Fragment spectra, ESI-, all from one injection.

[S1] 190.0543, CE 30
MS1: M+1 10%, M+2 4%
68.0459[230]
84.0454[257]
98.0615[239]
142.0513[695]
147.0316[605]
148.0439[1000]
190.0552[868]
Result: [M-H]- of C7H13NO3S: N-acetyl-dl-methionine, CSCCC(NC(C)=O)C(=O)O. Eluted at 1.7 min.
Fragment ions: 84.0454 C4H6NO- (C3H6O2S lost); 98.0615 C5H8NO- (C2H4O2S lost); 142.0513 C6H8NO3- (CH4S lost); 148.0439 C5H10NO2S- (C2H2O lost); 190.0552 C7H12NO3S- precursor
Structure candidates for C7H13NO3S [M-H]-, most likely first: 92% N-acetyl-dl-methionine, CSCCC(NC(C)=O)C(=O)O; 8% not listed

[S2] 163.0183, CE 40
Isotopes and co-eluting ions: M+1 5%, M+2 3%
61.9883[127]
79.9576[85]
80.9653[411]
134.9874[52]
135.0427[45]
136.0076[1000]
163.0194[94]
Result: Composition C4H7N2O3S-; not identified further. Eluted at 1.8 min.
Fragment ions: 80.9653 HO3S- (C4H6N2 lost); 134.9874 C2H3N2O3S- (C2H4 lost); 136.0076 C3H6NO3S- (HCN lost); 163.0194 C4H7N2O3S- precursor

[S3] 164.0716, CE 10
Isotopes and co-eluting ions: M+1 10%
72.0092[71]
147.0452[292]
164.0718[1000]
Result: [M-H]- of C9H11NO2: Phenylalanine, NC(Cc1ccccc1)C(=O)O. Eluted at 2.2 min.
Fragment ions: 72.0092 C2H2NO2- (C7H8 lost); 147.0452 C9H7O2- (NH3 lost); 164.0718 C9H10NO2- precursor
Structure candidates for C9H11NO2 [M-H]-, most likely first: 97% Phenylalanine, NC(Cc1ccccc1)C(=O)O; 3% not listed

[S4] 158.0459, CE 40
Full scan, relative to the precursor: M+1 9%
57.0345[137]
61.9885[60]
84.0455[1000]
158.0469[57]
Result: Likely formula C6H9NO4 ([M-H]-, ion C6H8NO4-). Eluted at 2.2 min.
Fragment ions: 57.0345 C3H5O- (C3H3NO3 lost); 84.0455 C4H6NO- (C2H2O3 lost); 158.0469 C6H8NO4- precursor
Structure candidates for C6H9NO4 [M-H]-, most likely first: 13% 3-acetyl-1,3-oxazolidine-4-carboxylic acid, CC(=O)N1COCC1C(=O)O; 6% 2-acetyl-1,2-oxazolidine-3-carboxylic acid, CC(=O)N1OCCC1C(=O)O; 3% O=C(O)C12COCN1COC2 (in silico); 78% not listed

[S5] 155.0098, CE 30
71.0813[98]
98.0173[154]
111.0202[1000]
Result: Likely formula C5H4N2O4 ([M-H]-, ion C5H3N2O4-). Eluted at 2.5 min.
Fragment ions: 111.0202 C4H3N2O2- (CO2 lost)
Structure candidates for C5H4N2O4 [M-H]-, most likely first: 36% Orotic acid, O=C(O)c1cc(O)nc(O)n1; 4% 2,4-dihydroxypyrimidine-5-carboxylic acid, O=C(O)c1c[nH]c(=O)[nH]c1=O; 3% 1H-pyrazole-3,5-dicarboxylic acid, O=C(O)c1cc(C(=O)O)[nH]n1; 57% not listed

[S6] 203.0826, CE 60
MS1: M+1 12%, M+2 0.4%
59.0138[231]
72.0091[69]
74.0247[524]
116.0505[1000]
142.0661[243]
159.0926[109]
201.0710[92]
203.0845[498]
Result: Putatively Tryptophan (C11H12N2O2, [M-H]-): NC(Cc1c[nH]c2ccccc12)C(=O)O. Eluted at 2.6 min.
Fragment ions: 72.0091 C2H2NO2- (C9H9N lost); 74.0247 C2H4NO2- glycinate; 116.0505 C8H6N- (C3H5NO2 lost); 142.0661 C10H8N- (CH3NO2 lost); 159.0926 C10H11N2- (CO2 lost)

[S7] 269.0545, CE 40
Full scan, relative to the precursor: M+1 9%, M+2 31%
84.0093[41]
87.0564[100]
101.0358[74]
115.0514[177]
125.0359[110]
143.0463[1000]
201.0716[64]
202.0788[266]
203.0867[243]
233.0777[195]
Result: Likely formula C8H14N2O6 ([M+Cl]-, ion C8H14ClN2O6-). Eluted at 2.7 min.
Fragment ions: 84.0093 C3H2NO2- (C5H12ClNO4 lost); 87.0564 C3H7N2O- (C5H7ClO5 lost); 101.0358 C3H5N2O2- (C5H9ClO4 lost); 115.0514 C4H7N2O2- (C4H7ClO4 lost); 125.0359 C5H5N2O2- (C3H9ClO4 lost); 143.0463 C5H7N2O3- (C3H7ClO3 lost); 233.0777 C8H13N2O6- (HCl lost)
Structure candidates for C8H14N2O6 [M+Cl]-, most likely first: 25% O=CNCC(=O)NC1OC(CO)C(O)C1O; 10% O=CNCC(=O)NC1OCC(O)C(O)C1O (in silico); 6% NC(=O)CN(C=O)C1OC(CO)C(O)C1O; 59% not listed

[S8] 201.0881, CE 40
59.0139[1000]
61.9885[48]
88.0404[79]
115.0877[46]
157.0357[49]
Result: Likely formula C8H14N2O4 ([M-H]-, ion C8H13N2O4-). Likely class: Carboxylic acids and derivatives. Eluted at 2.7 min.
Fragment ions: 59.0139 C2H3O2- (C6H10N2O2 lost); 88.0404 C3H6NO2- (C5H7NO2 lost); 115.0877 C5H11N2O- (C3H2O3 lost)
Structure candidates for C8H14N2O4 [M-H]-, most likely first: 41% 2-[[(2S)-2-acetamidopropanoyl]amino]propanoic acid, CC(=O)NC(C)C(=O)NC(C)C(=O)O; 21% 2-[acetyl-[(2S)-2-aminopropanoyl]amino]propanoic acid, CC(=O)N(C(=O)C(C)N)C(C)C(=O)O; 38% not listed

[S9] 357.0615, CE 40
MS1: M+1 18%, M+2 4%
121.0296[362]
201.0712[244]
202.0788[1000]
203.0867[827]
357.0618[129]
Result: Ion formula probably C18H13O8-. Eluted at 2.7 min.
Fragment ions: 121.0296 C7H5O2-; 357.0618 C18H13O8- precursor
Structure candidates for C18H14O8 [M-H]-, most likely first: 18% Dibenzoyl-tartaric acid, O=C(OC(C(=O)O)C(OC(=O)c1ccccc1)C(=O)O)c1ccccc1; 18% 4-[2-(4-carboxybenzoyl)oxyethoxycarbonyl]benzoic acid, O=C(O)c1ccc(C(=O)OCCOC(=O)c2ccc(C(=O)O)cc2)cc1; 3% 3-[2-(3-carboxybenzoyl)oxyethoxycarbonyl]benzoic acid, O=C(O)c1cccc(C(=O)OCCOC(=O)c2cccc(C(=O)O)c2)c1; 61% not listed

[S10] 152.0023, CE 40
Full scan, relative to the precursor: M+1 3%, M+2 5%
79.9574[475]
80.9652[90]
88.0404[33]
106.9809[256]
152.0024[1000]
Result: Composition C3H6NO4S-; not identified further. Likely class: Organic sulfonic acids and derivatives. Eluted at 2.7 min.
Fragment ions: 80.9652 HO3S- (C3H5NO lost); 88.0404 C3H6NO2- (O2S lost); 106.9809 C2H3O3S- (CH3NO lost); 152.0024 C3H6NO4S- precursor

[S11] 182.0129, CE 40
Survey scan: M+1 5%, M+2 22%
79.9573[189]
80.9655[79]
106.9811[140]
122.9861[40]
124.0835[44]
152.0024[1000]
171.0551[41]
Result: Likely formula C4H9NO5S ([M-H]-, ion C4H8NO5S-). Eluted at 2.8 min.
Fragment ions: 80.9655 HO3S- (C4H7NO2 lost); 106.9811 C2H3O3S- (C2H5NO2 lost); 152.0024 C3H6NO4S- (CH2O lost)
Structure candidates for C4H9NO5S [M-H]-, most likely first: 17% O=CN(CO)CCS(=O)(=O)O (in silico); 8% N-Glycolyltaurine, O=C(CO)NCCS(=O)(=O)O; 75% not listed

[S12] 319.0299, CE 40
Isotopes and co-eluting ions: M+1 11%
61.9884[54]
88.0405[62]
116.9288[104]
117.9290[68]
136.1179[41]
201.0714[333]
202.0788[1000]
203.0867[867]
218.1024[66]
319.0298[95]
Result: Formula C17H14Cl2O2 ([M-H]-), rings plus double bonds: 10. No structure assigned. Eluted at 2.9 min.

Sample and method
MS platform: Thermo Orbitrap Exploris 120
Sample: run type: pooled QC; chromatography: HILIC; Atlantis Premier BEH Z-HILIC Column (2.1 × 100 mm, 1.7 μm); material: Tumor cells
Study: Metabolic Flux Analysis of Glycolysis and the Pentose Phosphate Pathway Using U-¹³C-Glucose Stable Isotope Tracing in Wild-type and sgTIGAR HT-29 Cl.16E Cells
